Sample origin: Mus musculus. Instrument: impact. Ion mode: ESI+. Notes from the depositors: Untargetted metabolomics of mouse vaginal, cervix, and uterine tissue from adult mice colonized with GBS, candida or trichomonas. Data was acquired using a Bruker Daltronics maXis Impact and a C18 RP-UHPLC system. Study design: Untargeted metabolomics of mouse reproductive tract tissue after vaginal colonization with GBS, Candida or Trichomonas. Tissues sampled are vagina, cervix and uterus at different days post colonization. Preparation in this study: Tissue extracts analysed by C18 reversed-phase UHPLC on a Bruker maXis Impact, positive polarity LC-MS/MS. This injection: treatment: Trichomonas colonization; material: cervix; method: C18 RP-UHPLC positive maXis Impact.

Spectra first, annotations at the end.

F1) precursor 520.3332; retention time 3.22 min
86.097	121
89.061	662	C4H9O2+
129.103	163
133.087	999	C6H13O3+
134.091	126
177.113	305	C8H17O4+
221.136	87	C17H17+
503.303	160
F2) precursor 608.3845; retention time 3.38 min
89.061	702	C4H9O2+
129.103	75
133.087	999	C6H13O3+
134.090	60
177.114	610	C8H17O4+
221.143	202	C13H19NO2+•
265.166	101	C12H25O6+
327.205	53	C14H31O8+
591.365	338	C26H55O14+ (NH3 lost)
592.363	81	C25H54NO14+ (CH4 lost)
608.381	122
F3) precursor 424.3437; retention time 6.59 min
81.071	32	C6H9+
83.088	46
85.030	652	C4H5O2+
86.035	31
95.086	38	C7H11+
107.088	45	C8H11+
109.102	33	C8H13+
119.088	31
144.103	145	C7H14NO2+
157.052	35	C7H9O4+
245.230	24
263.236	26
269.175	27
424.344	999	C25H46NO4+ precursor
F4) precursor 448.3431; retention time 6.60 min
85.030	489	C4H5O2+
93.071	77	C7H9+
95.088	136
107.088	82	C8H11+
119.088	101	C9H11+
121.102	75	C9H13+
131.088	57
133.103	126	C10H13+
144.104	169	C7H14NO2+
147.119	57	C11H15+
157.050	67	C7H9O4+
171.120	49
445.317	123
448.344	999	C27H46NO4+ precursor
F5) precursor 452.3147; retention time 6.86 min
155.015	57
280.302	999	C19H38N+ (C3H9O6P lost)
281.305	225
298.315	137	C19H40NO+ (C3H7O5P lost)
378.279	74	C19H41NO4P+ (C3H6O2 lost)
434.306	37
450.355	125
452.315	103	C22H47NO6P+ precursor
F6) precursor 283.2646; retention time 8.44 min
83.086	786	C6H11+
88.076	838
93.072	517	C7H9+ (C11H26O2 lost)
95.086	838	C7H11+ (C11H24O2 lost)
97.065	440	C6H9O+ (C12H26O lost)
97.101	480	C7H13+ (C11H22O2 lost)
102.093	505
107.086	384	C8H11+ (C10H24O2 lost)
109.103	395	C8H13+ (C10H22O2 lost)
111.081	420	C7H11O+ (C11H24O lost)
116.109	386
121.103	999	C9H13+ (C9H22O2 lost)
135.118	727	C10H15+ (C8H20O2 lost)
149.133	462	C11H17+ (C7H18O2 lost)
F7) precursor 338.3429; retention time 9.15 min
83.087	958	C6H11+
95.086	672	C7H11+
97.067	619	C6H9O+
97.103	951	C7H13+
100.077	632	C5H10NO+
107.087	758	C8H11+
109.102	456	C8H13+
111.119	480	C8H15+
114.093	795	C6H12NO+
121.102	843	C9H13+
125.098	530	C8H13O+
135.118	999	C10H15+
149.135	517	C11H17+ (C11H27NO lost)
338.342	972	C22H44NO+ precursor
F8) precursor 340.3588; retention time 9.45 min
88.077	151	C4H10NO+
338.348	65
340.359	999	C22H46NO+ precursor
F9) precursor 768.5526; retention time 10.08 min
146.984	158
158.967	143
164.011	80
184.075	999	C5H15NO4P+
185.074	76
226.953	726
341.305	291
362.929	132
624.516	87	C37H71NO4P+ (C6H8O4 lost)
627.535	598
628.536	304	C40H70NO4+ (C3H9O4P lost)
629.551	99
766.537	160
768.554	79	C43H79NO8P+ precursor

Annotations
F1 (520.3332): The ion is C22H50NO12+. Class: Organooxygen compounds. (p = 0.98)
F2 (608.3845): The ion is C26H58NO14+. Class: Organooxygen compounds.
F3 (424.3437): The ion is C25H46NO4+. Class: Fatty Acyls. (p = 1.00)
F4 (448.3431): Level 3: C27H45NO4 | [M+H]+ | CAR 20:4 or isomer. Double-bond position and branching are not determined. Belongs to acylcarnitine.
F5 (452.3147): Lipid LPE O-17:1 (C22H46NO6P, [M+H]+); chains and positions are not fixed. (p = 0.91)
F6 (283.2646): The ion is C18H35O2+. (p = 1.00)
F7 (338.3429): Lipid FA 22:1 amide (C22H43NO, [M+H]+), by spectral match. Class: fatty acid amide.
F8 (340.3588): Likely formula C22H45NO ([M+H]+, ion C22H46NO+).
Ranked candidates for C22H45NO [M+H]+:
4-octadecylmorpholine, CCCCCCCCCCCCCCCCCCN1CCOCC1 (0.15)
N-octadecylbutanamide, CCCCCCCCCCCCCCCCCCNC(=O)CCC (0.04)
not listed (0.81)
F9 (768.5526): The ion is C43H79NO8P+. Class: Glycerophospholipids. (p = 0.99)
